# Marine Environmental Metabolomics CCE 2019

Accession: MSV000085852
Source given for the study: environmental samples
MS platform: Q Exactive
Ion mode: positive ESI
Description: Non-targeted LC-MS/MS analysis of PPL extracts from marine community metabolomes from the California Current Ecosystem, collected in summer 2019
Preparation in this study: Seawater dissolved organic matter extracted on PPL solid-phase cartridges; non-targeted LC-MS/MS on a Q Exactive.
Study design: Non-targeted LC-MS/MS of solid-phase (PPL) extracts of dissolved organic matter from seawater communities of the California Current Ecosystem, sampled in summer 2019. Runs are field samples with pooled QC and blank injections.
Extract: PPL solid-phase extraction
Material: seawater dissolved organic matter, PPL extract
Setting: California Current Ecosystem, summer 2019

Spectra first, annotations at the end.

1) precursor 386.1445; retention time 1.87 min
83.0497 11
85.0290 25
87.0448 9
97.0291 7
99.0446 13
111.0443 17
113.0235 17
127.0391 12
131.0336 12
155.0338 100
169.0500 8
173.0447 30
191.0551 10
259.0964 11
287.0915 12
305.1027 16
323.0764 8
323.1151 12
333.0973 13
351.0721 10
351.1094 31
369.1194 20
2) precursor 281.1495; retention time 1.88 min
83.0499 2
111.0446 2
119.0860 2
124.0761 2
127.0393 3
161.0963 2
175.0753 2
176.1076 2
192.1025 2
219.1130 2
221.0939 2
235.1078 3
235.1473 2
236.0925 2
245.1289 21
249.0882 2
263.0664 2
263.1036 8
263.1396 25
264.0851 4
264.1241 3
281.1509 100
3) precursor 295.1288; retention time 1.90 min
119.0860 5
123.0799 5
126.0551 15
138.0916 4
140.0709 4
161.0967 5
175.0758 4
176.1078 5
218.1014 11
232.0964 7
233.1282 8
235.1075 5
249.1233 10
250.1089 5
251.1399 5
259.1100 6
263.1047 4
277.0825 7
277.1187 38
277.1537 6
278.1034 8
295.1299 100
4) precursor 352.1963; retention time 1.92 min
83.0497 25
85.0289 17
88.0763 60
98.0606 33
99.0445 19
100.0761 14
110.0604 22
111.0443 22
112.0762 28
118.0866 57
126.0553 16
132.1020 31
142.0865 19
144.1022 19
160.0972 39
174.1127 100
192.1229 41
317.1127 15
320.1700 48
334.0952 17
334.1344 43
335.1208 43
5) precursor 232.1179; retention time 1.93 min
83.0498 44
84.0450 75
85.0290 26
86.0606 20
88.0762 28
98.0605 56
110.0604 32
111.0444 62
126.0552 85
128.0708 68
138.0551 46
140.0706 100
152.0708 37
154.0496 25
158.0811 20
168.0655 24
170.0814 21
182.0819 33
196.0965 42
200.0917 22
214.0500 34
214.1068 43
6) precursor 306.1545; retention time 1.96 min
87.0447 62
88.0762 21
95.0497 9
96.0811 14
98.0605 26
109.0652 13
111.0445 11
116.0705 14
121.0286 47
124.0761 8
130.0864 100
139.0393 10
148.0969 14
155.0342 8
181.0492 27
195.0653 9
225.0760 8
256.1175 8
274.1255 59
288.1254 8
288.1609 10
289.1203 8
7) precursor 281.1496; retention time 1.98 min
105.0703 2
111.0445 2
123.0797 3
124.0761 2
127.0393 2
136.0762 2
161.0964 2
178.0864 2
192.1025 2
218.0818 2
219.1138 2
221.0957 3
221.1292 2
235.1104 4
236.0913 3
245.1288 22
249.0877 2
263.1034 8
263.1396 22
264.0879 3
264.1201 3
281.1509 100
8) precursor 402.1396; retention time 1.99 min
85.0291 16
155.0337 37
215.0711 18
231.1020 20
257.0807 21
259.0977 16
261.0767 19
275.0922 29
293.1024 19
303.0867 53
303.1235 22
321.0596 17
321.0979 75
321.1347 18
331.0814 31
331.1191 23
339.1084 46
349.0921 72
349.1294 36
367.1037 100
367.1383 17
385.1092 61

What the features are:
1 (386.1445): Ion C17H24NO9+, likely [M+NH4]+ of C17H20O9; structure open.
Fragment ions: 83.0497 C5H7O+; 85.0290 C4H5O2+; 87.0448 C4H7O2+; 97.0291 C5H5O2+; 99.0446 C5H7O2+; 111.0443 C6H7O2+; 113.0235 C5H5O3+; 127.0391 C6H7O3+; 131.0336 C5H7O4+; 155.0338 C7H7O4+; 169.0500 C8H9O4+; 173.0447 C7H9O5+; 191.0551 C7H11O6+; 287.0915 C16H15O5+ (loss of CH9NO4); 305.1027 C16H17O6+ (loss of CH7NO3); 323.0764 C15H15O8+ (loss of C2H9NO); 333.0973 C17H17O7+ (loss of 2 H2O + NH3); 351.1094 C17H19O8+ (loss of H2O + NH3); 369.1194 C17H21O9+ (loss of NH3)
2 (281.1495): Ion formula C14H21N2O4+; adduct and structure open.
Fragment ions: 83.0499 C5H7O+; 111.0446 C6H7O2+; 119.0860 C9H11+; 124.0761 C7H10NO+; 127.0393 C6H7O3+; 161.0963 C11H13O+; 175.0753 C11H11O2+; 176.1076 C11H14NO+; 192.1025 C11H14NO2+ (loss of C3H7NO2); 219.1130 C12H15N2O2+ (loss of C2H6O2); 235.1078 C12H15N2O3+ (loss of C2H6O); 236.0925 C12H14NO4+ (loss of C2H7N); 245.1289 C14H17N2O2+ (loss of 2 H2O); 263.1396 C14H19N2O3+ (loss of H2O); 264.1241 C14H18NO4+ (loss of NH3); 281.1509 precursor
3 (295.1288): Ion formula C14H19N2O5+; adduct and structure open.
Fragment ions: 119.0860 C9H11+; 123.0799 C8H11O+; 126.0551 C6H8NO2+; 138.0916 C8H12NO+; 140.0709 C7H10NO2+; 161.0967 C11H13O+; 175.0758 C11H11O2+; 176.1078 C11H14NO+; 249.1233 C13H17N2O3+ (loss of CH2O2); 250.1089 C13H16NO4+ (loss of CH3NO); 251.1399 C13H19N2O3+ (loss of CO2); 277.1187 C14H17N2O4+ (loss of H2O); 278.1034 C14H16NO5+ (loss of NH3); 295.1299 precursor
4 (352.1963): Ion C15H30NO8+, likely [M+H]+ of C15H29NO8; structure open. Class: Organooxygen compounds.
Fragment ions: 83.0497 C5H7O+; 85.0289 C4H5O2+; 88.0763 C4H10NO+; 98.0606 C5H8NO+; 99.0445 C5H7O2+; 100.0761 C5H10NO+; 110.0604 C6H8NO+; 111.0443 C6H7O2+; 112.0762 C6H10NO+; 118.0866 C5H12NO2+; 126.0553 C6H8NO2+; 132.1020 C6H14NO2+; 142.0865 C7H12NO2+; 144.1022 C7H14NO2+; 160.0972 C7H14NO3+; 174.1127 C8H16NO3+; 192.1229 C8H18NO4+
5 (232.1179): Ion formula C10H18NO5+; adduct and structure open.
Fragment ions: 83.0498 C5H7O+; 84.0450 C4H6NO+; 85.0290 C4H5O2+; 86.0606 C4H8NO+; 88.0762 C4H10NO+; 98.0605 C5H8NO+; 110.0604 C6H8NO+; 111.0444 C6H7O2+; 126.0552 C6H8NO2+; 128.0708 C6H10NO2+; 138.0551 C7H8NO2+ (loss of C3H10O3); 140.0706 C7H10NO2+ (loss of C3H8O3); 152.0708 C8H10NO2+ (loss of C2H8O3); 154.0496 C7H8NO3+ (loss of C3H10O2); 158.0811 C7H12NO3+ (loss of C3H6O2); 168.0655 C8H10NO3+ (loss of C2H8O2); 170.0814 C8H12NO3+ (loss of C2H6O2); 182.0819 C9H12NO3+ (loss of CH6O2); 200.0917 C9H14NO4+ (loss of CH4O)
6 (306.1545): Ion formula C13H24NO7+; adduct and structure open. Possibly formed in the source.
Fragment ions: 87.0447 C4H7O2+; 88.0762 C4H10NO+; 95.0497 C6H7O+; 96.0811 C6H10N+; 98.0605 C5H8NO+; 109.0652 C7H9O+; 111.0445 C6H7O2+; 116.0705 C5H10NO2+; 121.0286 C7H5O2+; 124.0761 C7H10NO+; 130.0864 C6H12NO2+; 139.0393 C7H7O3+; 148.0969 C6H14NO3+; 155.0342 C7H7O4+; 195.0653 C10H11O4+; 225.0760 C11H13O5+ (loss of C2H11NO2)
7 (281.1496): Ion formula C14H21N2O4+; adduct and structure open.
Fragment ions: 105.0703 C8H9+; 111.0445 C6H7O2+; 124.0761 C7H10NO+; 127.0393 C6H7O3+; 136.0762 C8H10NO+; 161.0964 C11H13O+; 178.0864 C10H12NO2+; 192.1025 C11H14NO2+ (loss of C3H7NO2); 218.0818 C12H12NO3+ (loss of C2H9NO); 219.1138 C12H15N2O2+ (loss of C2H6O2); 221.1292 C12H17N2O2+ (loss of C2H4O2); 245.1288 C14H17N2O2+ (loss of 2 H2O); 263.1396 C14H19N2O3+ (loss of H2O); 281.1509 precursor
Chance of each structure for C14H20N2O4 [M+H]+: NCCCC(NC(Cc1ccccc1)C(=O)O)C(=O)O 0.15; 2,5-bis(propylamino)terephthalic acid, CCCNc1cc(C(=O)O)c(NCCC)cc1C(=O)O 0.09; other 0.76
8 (402.1396): Ion C17H24NO10+, likely [M+NH4]+ of C17H20O10; structure open.
Fragment ions: 85.0291 C4H5O2+; 155.0337 C7H7O4+; 215.0711 C13H11O3+; 231.1020 C14H15O3+; 259.0977 C15H15O4+; 261.0767 C14H13O5+; 275.0922 C15H15O5+; 293.1024 C15H17O6+; 303.0867 C16H15O6+ (loss of CH9NO4); 321.0979 C16H17O7+ (loss of CH7NO3); 339.1084 C16H19O8+ (loss of CH5NO2); 349.0921 C17H17O8+ (loss of 2 H2O + NH3); 367.1037 C17H19O9+ (loss of H2O + NH3)
